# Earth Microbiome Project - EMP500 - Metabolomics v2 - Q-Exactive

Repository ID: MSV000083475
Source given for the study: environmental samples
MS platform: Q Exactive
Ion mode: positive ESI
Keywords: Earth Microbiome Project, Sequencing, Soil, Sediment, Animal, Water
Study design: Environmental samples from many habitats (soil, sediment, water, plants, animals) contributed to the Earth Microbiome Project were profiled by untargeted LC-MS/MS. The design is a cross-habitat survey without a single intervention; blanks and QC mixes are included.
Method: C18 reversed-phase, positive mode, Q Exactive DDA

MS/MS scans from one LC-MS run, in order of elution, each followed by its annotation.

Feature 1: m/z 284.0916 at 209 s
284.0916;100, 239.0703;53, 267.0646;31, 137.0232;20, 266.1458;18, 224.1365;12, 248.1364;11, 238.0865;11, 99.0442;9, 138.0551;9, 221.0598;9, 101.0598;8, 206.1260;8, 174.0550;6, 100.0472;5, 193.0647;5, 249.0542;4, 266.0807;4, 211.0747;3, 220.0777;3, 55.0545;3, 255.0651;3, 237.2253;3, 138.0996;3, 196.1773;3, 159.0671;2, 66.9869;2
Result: Ion formula C16H14NO4+; adduct and structure open. Confidence 0.98.
Peaks: 284.0916 = precursor; 267.0646 = C16H11O4+ (NH3 lost); 266.0807 = C16H12NO3+ (H2O lost); 255.0651 = C15H11O4+ (CH3N lost); 249.0542 = C16H9O3+ (H2O + NH3 lost); 239.0703 = C15H11O3+ (CH3NO lost); 238.0865 = C15H12NO2+ (CH2O2 lost); 221.0598 = C15H9O2+ (CH5NO2 lost); 211.0747 = C14H11O2+ (C2H3NO2 lost); 193.0647 = C14H9O+ (C2H5NO3 lost); 174.0550 = C10H8NO2+; 138.0551 = C7H8NO2+; 137.0232 = C7H5O3+; 99.0442 = C5H7O2+; 55.0545 = C4H7+

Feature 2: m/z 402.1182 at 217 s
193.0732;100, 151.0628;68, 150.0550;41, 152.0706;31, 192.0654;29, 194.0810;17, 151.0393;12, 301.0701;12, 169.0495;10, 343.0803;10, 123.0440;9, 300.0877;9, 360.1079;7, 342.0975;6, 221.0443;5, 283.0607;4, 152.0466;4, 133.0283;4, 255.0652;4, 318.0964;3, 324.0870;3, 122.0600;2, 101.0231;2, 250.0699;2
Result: Best ion formula, uncertain: C20H20NO8+. Confidence 0.61.
Peaks: 360.1079 = C18H18NO7+ (C2H2O lost); 343.0803 = C18H15O7+ (C2H5NO lost); 342.0975 = C18H16NO6+ (C2H4O2 lost); 301.0701 = C16H13O6+; 283.0607 = C16H11O5+; 221.0443 = C11H9O5+; 194.0810 = C10H12NO3+; 193.0732 = C10H11NO3+•; 192.0654 = C10H10NO3+; 169.0495 = C8H9O4+; 152.0706 = C8H10NO2+; 151.0628 = C8H9NO2+•; 151.0393 = C8H7O3+; 150.0550 = C8H8NO2+; 133.0283 = C8H5O2+; 123.0440 = C7H7O2+

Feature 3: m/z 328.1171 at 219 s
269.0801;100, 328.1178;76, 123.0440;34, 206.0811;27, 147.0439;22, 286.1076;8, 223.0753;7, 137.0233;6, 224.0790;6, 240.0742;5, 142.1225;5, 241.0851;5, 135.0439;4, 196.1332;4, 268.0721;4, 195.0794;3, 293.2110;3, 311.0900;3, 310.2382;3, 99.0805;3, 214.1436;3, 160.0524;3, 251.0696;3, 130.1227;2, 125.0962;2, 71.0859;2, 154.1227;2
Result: Ion formula C18H18NO5+; adduct and structure open. Confidence 0.97.
Peaks: 328.1178 = precursor; 286.1076 = C16H16NO4+ (C2H2O lost); 269.0801 = C16H13O4+ (C2H5NO lost); 241.0851 = C15H13O3+ (C3H5NO2 lost); 223.0753 = C15H11O2+; 206.0811 = C11H12NO3+; 147.0439 = C9H7O2+; 137.0233 = C7H5O3+; 135.0439 = C8H7O2+; 123.0440 = C7H7O2+

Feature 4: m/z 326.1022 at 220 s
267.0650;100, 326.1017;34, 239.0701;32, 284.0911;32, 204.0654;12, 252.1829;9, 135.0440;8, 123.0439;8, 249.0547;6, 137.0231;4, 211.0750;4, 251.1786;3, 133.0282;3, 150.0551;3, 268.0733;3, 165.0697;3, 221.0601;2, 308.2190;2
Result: Ion formula C18H16NO5+; adduct and structure open. Confidence 0.99.
Peaks: 326.1017 = precursor; 284.0911 = C16H14NO4+ (C2H2O lost); 267.0650 = C16H11O4+ (C2H5NO lost); 249.0547 = C16H9O3+ (C2H7NO2 lost); 239.0701 = C15H11O3+ (C3H5NO2 lost); 204.0654 = C11H10NO3+; 135.0440 = C8H7O2+; 123.0439 = C7H7O2+

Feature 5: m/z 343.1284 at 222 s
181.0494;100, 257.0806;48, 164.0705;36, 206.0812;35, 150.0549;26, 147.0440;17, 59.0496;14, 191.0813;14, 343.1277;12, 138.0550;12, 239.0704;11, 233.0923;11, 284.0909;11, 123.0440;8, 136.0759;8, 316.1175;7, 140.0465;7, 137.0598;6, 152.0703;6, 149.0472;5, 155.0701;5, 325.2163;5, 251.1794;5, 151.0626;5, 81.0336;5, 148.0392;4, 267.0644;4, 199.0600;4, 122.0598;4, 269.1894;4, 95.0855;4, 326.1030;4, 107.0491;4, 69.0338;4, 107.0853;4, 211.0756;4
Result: Best ion formula, uncertain: C18H19N2O5+. Confidence 0.57.
Peaks: 343.1277 = precursor; 316.1175 = C17H18NO5+ (HCN lost); 284.0909 = C16H14NO4+ (C2H5NO lost); 267.0644 = C16H11O4+ (C2H8N2O lost); 257.0806 = C15H13O4+ (C3H6N2O lost); 239.0704 = C15H11O3+; 233.0923 = C12H13N2O3+; 206.0812 = C11H12NO3+; 199.0600 = C9H11O5+; 191.0813 = C10H11N2O2+; 181.0494 = C9H9O4+; 164.0705 = C9H10NO2+; 155.0701 = C8H11O3+; 152.0703 = C8H10NO2+; 150.0549 = C8H8NO2+; 148.0392 = C8H6NO2+; 147.0440 = C9H7O2+; 138.0550 = C7H8NO2+; 137.0598 = C8H9O2+; 136.0759 = C8H10NO+; 123.0440 = C7H7O2+; 122.0598 = C7H8NO+; 81.0336 = C5H5O+; 59.0496 = C3H7O+

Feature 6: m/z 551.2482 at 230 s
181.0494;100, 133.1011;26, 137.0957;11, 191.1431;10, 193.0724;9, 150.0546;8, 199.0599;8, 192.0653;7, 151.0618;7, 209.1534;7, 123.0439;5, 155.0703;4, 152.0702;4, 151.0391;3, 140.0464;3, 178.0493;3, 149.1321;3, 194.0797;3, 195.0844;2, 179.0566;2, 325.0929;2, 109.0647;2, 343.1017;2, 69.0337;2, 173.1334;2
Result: Ion formula C28H39O11+; adduct and structure open. Likely class: Tannins. Confidence 0.99.
Peaks: 209.1534 = C13H21O2+; 199.0599 = C9H11O5+; 191.1431 = C13H19O+; 181.0494 = C9H9O4+; 155.0703 = C8H11O3+; 137.0957 = C9H13O+; 133.1011 = C10H13+; 123.0439 = C7H7O2+

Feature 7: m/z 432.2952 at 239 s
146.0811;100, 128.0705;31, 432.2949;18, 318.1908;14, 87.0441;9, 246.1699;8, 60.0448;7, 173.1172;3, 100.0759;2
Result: Formula only (level 4): ion C22H42NO7+; adduct uncertain.
Peaks: 432.2949 = precursor; 318.1908 = C15H28NO6+; 246.1699 = C12H24NO4+; 146.0811 = C6H12NO3+; 128.0705 = C6H10NO2+; 87.0441 = C4H7O2+; 60.0448 = C2H6NO+

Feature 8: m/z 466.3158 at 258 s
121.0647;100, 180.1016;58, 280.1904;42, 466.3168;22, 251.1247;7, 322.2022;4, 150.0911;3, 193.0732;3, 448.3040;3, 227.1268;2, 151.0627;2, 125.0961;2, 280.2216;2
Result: Best ion formula, uncertain: C26H44NO6+. Confidence 0.51.
Peaks: 466.3168 = precursor; 280.1904 = C16H26NO3+; 180.1016 = C10H14NO2+; 121.0647 = C8H9O+

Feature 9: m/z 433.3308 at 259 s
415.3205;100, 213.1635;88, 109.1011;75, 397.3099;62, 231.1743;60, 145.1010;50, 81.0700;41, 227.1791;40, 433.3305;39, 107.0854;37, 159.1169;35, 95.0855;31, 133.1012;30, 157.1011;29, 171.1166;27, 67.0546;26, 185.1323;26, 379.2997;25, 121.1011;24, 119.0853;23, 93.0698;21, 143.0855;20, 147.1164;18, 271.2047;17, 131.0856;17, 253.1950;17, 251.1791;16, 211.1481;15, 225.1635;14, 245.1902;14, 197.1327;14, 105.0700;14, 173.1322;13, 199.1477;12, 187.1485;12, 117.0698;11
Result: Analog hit: Latimerol | CC(CCCC(CO)CO)C1CCC2C3C(O)CC4CC(O)CCC4(C)C3CC(O)C12C | [M+H-H2O]+ | delta -2.0157 | -H2. Ion formula C27H45O4+. The formula is firmer than the structure.
Peaks: 433.3305 = precursor; 415.3205 = C27H43O3+ (H2O lost); 397.3099 = C27H41O2+ (2 H2O lost); 379.2997 = C27H39O+ (3 H2O lost); 271.2047 = C19H27O+; 245.1902 = C17H25O+; 231.1743 = C16H23O+; 227.1791 = C17H23+; 225.1635 = C17H21+; 213.1635 = C16H21+; 211.1481 = C16H19+; 199.1477 = C15H19+; 197.1327 = C15H17+; 187.1485 = C14H19+; 185.1323 = C14H17+; 173.1322 = C13H17+; 171.1166 = C13H15+; 159.1169 = C12H15+; 157.1011 = C12H13+; 147.1164 = C11H15+; 145.1010 = C11H13+; 143.0855 = C11H11+; 133.1012 = C10H13+; 131.0856 = C10H11+; 119.0853 = C9H11+; 117.0698 = C9H9+; 109.1011 = C8H13+; 107.0854 = C8H11+; 105.0700 = C8H9+; 95.0855 = C7H11+; 93.0698 = C7H9+

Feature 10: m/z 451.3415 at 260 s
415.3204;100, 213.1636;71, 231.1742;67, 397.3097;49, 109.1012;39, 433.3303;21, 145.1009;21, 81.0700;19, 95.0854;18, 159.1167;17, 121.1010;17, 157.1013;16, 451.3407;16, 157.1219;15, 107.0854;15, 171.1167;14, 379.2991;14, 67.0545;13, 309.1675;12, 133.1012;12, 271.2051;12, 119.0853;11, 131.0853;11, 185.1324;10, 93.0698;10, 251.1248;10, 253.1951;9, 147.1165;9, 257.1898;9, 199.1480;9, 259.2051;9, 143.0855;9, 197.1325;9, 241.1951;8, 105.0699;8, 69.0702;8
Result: Ion formula C27H47O5+; adduct and structure open. Likely class: Steroids and steroid derivatives. Confidence 1.00.
Peaks: 451.3407 = precursor; 433.3303 = C27H45O4+ (H2O lost); 415.3204 = C27H43O3+ (2 H2O lost); 397.3097 = C27H41O2+ (3 H2O lost); 379.2991 = C27H39O+ (H8O4 lost); 259.2051 = C18H27O+; 241.1951 = C18H25+; 231.1742 = C16H23O+; 213.1636 = C16H21+; 199.1480 = C15H19+; 197.1325 = C15H17+; 185.1324 = C14H17+; 171.1167 = C13H15+; 159.1167 = C12H15+; 157.1219 = C9H17O2+; 157.1013 = C12H13+; 147.1165 = C11H15+; 145.1009 = C11H13+; 143.0855 = C11H11+; 133.1012 = C10H13+; 131.0853 = C10H11+; 119.0853 = C9H11+; 109.1012 = C8H13+; 107.0854 = C8H11+; 105.0699 = C8H9+; 95.0854 = C7H11+; 93.0698 = C7H9+; 81.0700 = C6H9+; 69.0702 = C5H9+; 67.0545 = C5H7+

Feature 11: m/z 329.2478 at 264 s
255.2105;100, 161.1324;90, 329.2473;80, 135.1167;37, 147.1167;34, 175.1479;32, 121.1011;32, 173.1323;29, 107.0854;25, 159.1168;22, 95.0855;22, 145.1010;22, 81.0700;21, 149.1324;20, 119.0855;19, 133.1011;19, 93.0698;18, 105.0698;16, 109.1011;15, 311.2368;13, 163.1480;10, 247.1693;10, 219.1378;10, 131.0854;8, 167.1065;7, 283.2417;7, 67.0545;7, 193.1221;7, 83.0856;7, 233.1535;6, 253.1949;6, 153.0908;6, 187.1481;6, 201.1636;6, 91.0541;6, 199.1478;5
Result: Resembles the [M+H-H2O]+ spectrum of Androsterone (CC12CCC3C(CCC4CC(O)CCC43C)C1CCC2=O, m/z 273.2213); the precursor differs by +C3H4O. That gives C22H33O2+. Treat the relationship as a lead only.
Peaks: 329.2473 = precursor; 311.2368 = C22H31O+ (H2O lost); 255.2105 = C19H27+ (C3H6O2 lost); 233.1535 = C15H21O2+ (C7H12 lost); 219.1378 = C14H19O2+; 201.1636 = C15H21+; 199.1478 = C15H19+; 193.1221 = C12H17O2+; 187.1481 = C14H19+; 175.1479 = C13H19+; 173.1323 = C13H17+; 163.1480 = C12H19+; 161.1324 = C12H17+; 159.1168 = C12H15+; 153.0908 = C9H13O2+; 149.1324 = C11H17+; 147.1167 = C11H15+; 145.1010 = C11H13+; 135.1167 = C10H15+; 133.1011 = C10H13+; 131.0854 = C10H11+; 119.0855 = C9H11+; 109.1011 = C8H13+; 107.0854 = C8H11+; 105.0698 = C8H9+; 95.0855 = C7H11+; 93.0698 = C7H9+; 91.0541 = C7H7+; 83.0856 = C6H11+; 81.0700 = C6H9+; 67.0545 = C5H7+

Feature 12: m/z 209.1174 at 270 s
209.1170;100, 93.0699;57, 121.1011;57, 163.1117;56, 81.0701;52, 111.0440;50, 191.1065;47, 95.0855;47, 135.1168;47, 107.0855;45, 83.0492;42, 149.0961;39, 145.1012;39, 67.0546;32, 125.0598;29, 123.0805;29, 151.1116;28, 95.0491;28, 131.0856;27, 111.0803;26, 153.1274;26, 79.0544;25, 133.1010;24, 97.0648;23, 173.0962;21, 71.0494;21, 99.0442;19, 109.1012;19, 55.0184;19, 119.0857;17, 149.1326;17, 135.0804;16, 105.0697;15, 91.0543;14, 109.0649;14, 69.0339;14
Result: Level 3: related to the [M+H-H2O]+ ion of 5-(6-Methyl-6-hydroxyheptyl)furan-2(5H)-one, CC(C)(O)CCCCCC1C=CC(=O)O1, with +O -H2 (+13.9793 Da). That gives C12H17O3+. The link is tentative.
Peaks: 209.1170 = precursor; 191.1065 = C12H15O2+ (H2O lost); 173.0962 = C12H13O+ (2 H2O lost); 163.1117 = C11H15O+ (CH2O2 lost); 149.0961 = C10H13O+ (C2H4O2 lost); 135.1168 = C10H15+ (C2H2O3 lost); 135.0804 = C9H11O+ (C3H6O2 lost); 133.1010 = C10H13+ (C2H4O3 lost); 131.0856 = C10H11+ (C2H6O3 lost); 125.0598 = C7H9O2+ (C5H8O lost); 123.0805 = C8H11O+ (C4H6O2 lost); 119.0857 = C9H11+ (C3H6O3 lost); 111.0803 = C7H11O+ (C5H6O2 lost); 111.0440 = C6H7O2+ (C6H10O lost); 109.1012 = C8H13+; 109.0649 = C7H9O+; 107.0855 = C8H11+; 105.0697 = C8H9+; 97.0648 = C6H9O+; 95.0855 = C7H11+; 95.0491 = C6H7O+; 93.0699 = C7H9+; 91.0543 = C7H7+; 83.0492 = C5H7O+; 81.0701 = C6H9+; 79.0544 = C6H7+; 71.0494 = C4H7O+; 69.0339 = C4H5O+; 67.0546 = C5H7+; 55.0184 = C3H3O+

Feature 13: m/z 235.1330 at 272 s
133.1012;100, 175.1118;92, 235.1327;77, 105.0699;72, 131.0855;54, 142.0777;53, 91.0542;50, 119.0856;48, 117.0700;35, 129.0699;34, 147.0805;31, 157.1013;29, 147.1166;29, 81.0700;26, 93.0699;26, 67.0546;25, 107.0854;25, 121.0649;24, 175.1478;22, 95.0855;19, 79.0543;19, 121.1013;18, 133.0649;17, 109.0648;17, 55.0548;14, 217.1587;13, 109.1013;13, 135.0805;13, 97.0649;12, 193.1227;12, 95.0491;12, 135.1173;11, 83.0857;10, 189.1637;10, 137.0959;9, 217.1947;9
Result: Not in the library, but it fragments like 1-Oxo-ibuprofen (CC(C)C(=O)c1ccc(C(C)C(=O)O)cc1) offset by +14.0157 = +CH2. Ion C14H19O3+, neutral C14H18O3. The formula is firmer than the structure.
Peaks: 235.1327 = precursor; 175.1118 = C12H15O+ (C2H4O2 lost); 157.1013 = C12H13+ (C2H6O3 lost); 147.1166 = C11H15+ (C3H4O3 lost); 142.0777 = C11H10+•; 137.0959 = C9H13O+ (C5H6O2 lost); 135.1173 = C10H15+; 135.0805 = C9H11O+; 133.1012 = C10H13+; 131.0855 = C10H11+; 129.0699 = C10H9+; 121.0649 = C8H9O+; 119.0856 = C9H11+; 117.0700 = C9H9+; 109.1013 = C8H13+; 109.0648 = C7H9O+; 107.0854 = C8H11+; 105.0699 = C8H9+; 97.0649 = C6H9O+; 95.0855 = C7H11+; 93.0699 = C7H9+; 91.0542 = C7H7+; 83.0857 = C6H11+; 81.0700 = C6H9+; 79.0543 = C6H7+; 67.0546 = C5H7+; 55.0548 = C4H7+

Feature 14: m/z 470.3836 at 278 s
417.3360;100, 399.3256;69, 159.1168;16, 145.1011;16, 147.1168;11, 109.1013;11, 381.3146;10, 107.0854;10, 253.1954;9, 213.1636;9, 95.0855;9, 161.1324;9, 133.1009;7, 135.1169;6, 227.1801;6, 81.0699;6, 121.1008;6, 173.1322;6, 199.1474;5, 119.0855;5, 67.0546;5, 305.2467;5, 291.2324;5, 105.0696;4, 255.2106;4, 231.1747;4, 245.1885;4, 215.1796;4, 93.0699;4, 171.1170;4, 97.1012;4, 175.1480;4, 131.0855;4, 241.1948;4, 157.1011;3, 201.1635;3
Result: Latimerol, CC(CCCC(CO)CO)C1CCC2C3C(O)CC4CC(O)CCC4(C)C3CC(O)C12C or a close isomer (C27H48O5, [M+NH4]+). Likely class: Steroids and steroid derivatives. Confidence 0.91.
Chance of each structure for C27H48O5 [M+NH4]+: Latimerol, CC(CCCC(CO)CO)C1CCC2C3C(O)CC4CC(O)CCC4(C)C3CC(O)C12C: 14%; something else: 86%
Peaks: 417.3360 = C27H45O3+ (2 H2O + NH3 lost); 399.3256 = C27H43O2+ (H9NO3 lost); 381.3146 = C27H41O+ (H11NO4 lost); 255.2106 = C19H27+; 253.1954 = C19H25+; 231.1747 = C16H23O+; 227.1801 = C17H23+; 213.1636 = C16H21+; 199.1474 = C15H19+; 173.1322 = C13H17+; 161.1324 = C12H17+; 159.1168 = C12H15+; 147.1168 = C11H15+; 145.1011 = C11H13+; 135.1169 = C10H15+; 133.1009 = C10H13+; 119.0855 = C9H11+; 109.1013 = C8H13+; 107.0854 = C8H11+; 105.0696 = C8H9+; 95.0855 = C7H11+; 81.0699 = C6H9+; 67.0546 = C5H7+

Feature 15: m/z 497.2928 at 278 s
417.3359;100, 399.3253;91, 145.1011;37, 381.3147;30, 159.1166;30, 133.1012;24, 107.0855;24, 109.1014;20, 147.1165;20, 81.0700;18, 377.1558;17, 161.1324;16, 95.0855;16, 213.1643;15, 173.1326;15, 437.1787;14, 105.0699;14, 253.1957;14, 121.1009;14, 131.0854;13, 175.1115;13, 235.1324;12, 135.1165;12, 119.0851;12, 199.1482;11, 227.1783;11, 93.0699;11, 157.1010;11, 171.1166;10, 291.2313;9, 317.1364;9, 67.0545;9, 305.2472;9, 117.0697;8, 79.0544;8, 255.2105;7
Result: Ion formula C27H45O6S+; adduct and structure open. Likely class: Steroids and steroid derivatives. Confidence 1.00.
Peaks: 417.3359 = C27H45O3+ (SO3 lost); 399.3253 = C27H43O2+ (H2O4S lost); 305.2472 = C20H33O2+; 291.2313 = C19H31O2+; 255.2105 = C19H27+; 253.1957 = C19H25+; 235.1324 = C14H19O3+; 213.1643 = C16H21+; 199.1482 = C15H19+; 175.1115 = C12H15O+; 173.1326 = C13H17+; 171.1166 = C13H15+; 161.1324 = C12H17+; 159.1166 = C12H15+; 157.1010 = C12H13+; 147.1165 = C11H15+; 145.1011 = C11H13+; 135.1165 = C10H15+; 133.1012 = C10H13+; 131.0854 = C10H11+; 119.0851 = C9H11+; 117.0697 = C9H9+; 109.1014 = C8H13+; 107.0855 = C8H11+; 105.0699 = C8H9+; 95.0855 = C7H11+; 93.0699 = C7H9+; 81.0700 = C6H9+; 79.0544 = C6H7+; 67.0545 = C5H7+

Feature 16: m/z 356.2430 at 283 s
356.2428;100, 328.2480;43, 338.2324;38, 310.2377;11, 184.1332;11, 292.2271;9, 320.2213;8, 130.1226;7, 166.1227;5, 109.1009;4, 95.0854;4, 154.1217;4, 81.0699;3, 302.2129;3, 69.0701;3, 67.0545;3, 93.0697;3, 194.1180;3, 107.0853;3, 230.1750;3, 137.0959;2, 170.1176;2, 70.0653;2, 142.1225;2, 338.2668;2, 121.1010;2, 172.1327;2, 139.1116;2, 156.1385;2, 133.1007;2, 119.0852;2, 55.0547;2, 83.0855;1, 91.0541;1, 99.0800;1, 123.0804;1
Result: Ion formula C19H34NO5+; adduct and structure open. Confidence 0.98.
Peaks: 356.2428 = precursor; 338.2324 = C19H32NO4+ (H2O lost); 328.2480 = C18H34NO4+ (CO lost); 320.2213 = C19H30NO3+ (2 H2O lost); 310.2377 = C18H32NO3+ (CH2O2 lost); 292.2271 = C18H30NO2+ (CH2O2 + H2O lost); 230.1750 = C12H24NO3+; 194.1180 = C11H16NO2+; 184.1332 = C10H18NO2+; 172.1327 = C9H18NO2+; 170.1176 = C9H16NO2+; 166.1227 = C10H16NO+; 156.1385 = C9H18NO+; 154.1217 = C9H16NO+; 142.1225 = C8H16NO+; 139.1116 = C9H15O+; 137.0959 = C9H13O+; 133.1007 = C10H13+; 130.1226 = C7H16NO+; 119.0852 = C9H11+; 109.1009 = C8H13+; 107.0853 = C8H11+; 95.0854 = C7H11+; 93.0697 = C7H9+; 81.0699 = C6H9+; 70.0653 = C4H8N+; 69.0701 = C5H9+; 67.0545 = C5H7+

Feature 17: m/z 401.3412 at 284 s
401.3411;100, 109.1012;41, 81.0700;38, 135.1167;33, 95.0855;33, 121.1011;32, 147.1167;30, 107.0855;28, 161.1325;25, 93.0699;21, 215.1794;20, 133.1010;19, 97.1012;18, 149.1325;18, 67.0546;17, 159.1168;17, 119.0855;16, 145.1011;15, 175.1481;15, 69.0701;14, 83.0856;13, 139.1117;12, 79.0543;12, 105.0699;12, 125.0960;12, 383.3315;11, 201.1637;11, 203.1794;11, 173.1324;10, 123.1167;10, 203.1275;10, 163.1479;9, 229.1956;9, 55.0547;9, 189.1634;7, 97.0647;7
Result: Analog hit: 24(S)-hydroxycholesterol | CC(C)C(O)CCC(C)C1CCC2C3CC=C4CC(O)CCC4(C)C3CCC12C | [M+H-H2O]+ | delta +15.9949 | +O. That gives C27H45O2+. Likely change: an extra oxygen (hydroxylated or oxidized form). Treat the relationship as a lead only.
Peaks: 401.3411 = precursor; 383.3315 = C27H43O+ (H2O lost); 229.1956 = C17H25+; 215.1794 = C16H23+; 203.1794 = C15H23+; 201.1637 = C15H21+; 189.1634 = C14H21+; 175.1481 = C13H19+; 173.1324 = C13H17+; 163.1479 = C12H19+; 161.1325 = C12H17+; 159.1168 = C12H15+; 149.1325 = C11H17+; 147.1167 = C11H15+; 145.1011 = C11H13+; 139.1117 = C9H15O+; 135.1167 = C10H15+; 133.1010 = C10H13+; 125.0960 = C8H13O+; 123.1167 = C9H15+; 119.0855 = C9H11+; 109.1012 = C8H13+; 107.0855 = C8H11+; 105.0699 = C8H9+; 97.1012 = C7H13+; 97.0647 = C6H9O+; 95.0855 = C7H11+; 93.0699 = C7H9+; 83.0856 = C6H11+; 81.0700 = C6H9+; 69.0701 = C5H9+; 67.0546 = C5H7+; 55.0547 = C4H7+

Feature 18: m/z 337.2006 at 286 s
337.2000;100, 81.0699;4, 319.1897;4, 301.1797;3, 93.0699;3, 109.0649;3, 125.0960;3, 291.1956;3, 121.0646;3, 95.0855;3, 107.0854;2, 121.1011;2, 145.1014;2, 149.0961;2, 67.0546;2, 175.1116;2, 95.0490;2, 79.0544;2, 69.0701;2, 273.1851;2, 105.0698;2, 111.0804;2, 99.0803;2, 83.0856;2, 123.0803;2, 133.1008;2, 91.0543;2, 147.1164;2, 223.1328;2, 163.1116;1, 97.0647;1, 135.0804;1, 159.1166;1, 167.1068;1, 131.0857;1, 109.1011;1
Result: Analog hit: FA 18:2;O3 | [M+H-2H2O]+ | delta +43.9898 | +CO2. That gives C19H29O5+. The formula is firmer than the structure.
Peaks: 337.2000 = precursor; 319.1897 = C19H27O4+ (H2O lost); 301.1797 = C19H25O3+ (2 H2O lost); 291.1956 = C18H27O3+ (CH2O2 lost); 273.1851 = C18H25O2+ (CH2O2 + H2O lost); 167.1068 = C10H15O2+; 163.1116 = C11H15O+; 159.1166 = C12H15+; 149.0961 = C10H13O+; 147.1164 = C11H15+; 145.1014 = C11H13+; 135.0804 = C9H11O+; 133.1008 = C10H13+; 131.0857 = C10H11+; 125.0960 = C8H13O+; 123.0803 = C8H11O+; 121.0646 = C8H9O+; 109.1011 = C8H13+; 109.0649 = C7H9O+; 107.0854 = C8H11+; 105.0698 = C8H9+; 97.0647 = C6H9O+; 95.0855 = C7H11+; 95.0490 = C6H7O+; 93.0699 = C7H9+; 91.0543 = C7H7+; 83.0856 = C6H11+; 81.0699 = C6H9+; 79.0544 = C6H7+; 69.0701 = C5H9+; 67.0546 = C5H7+
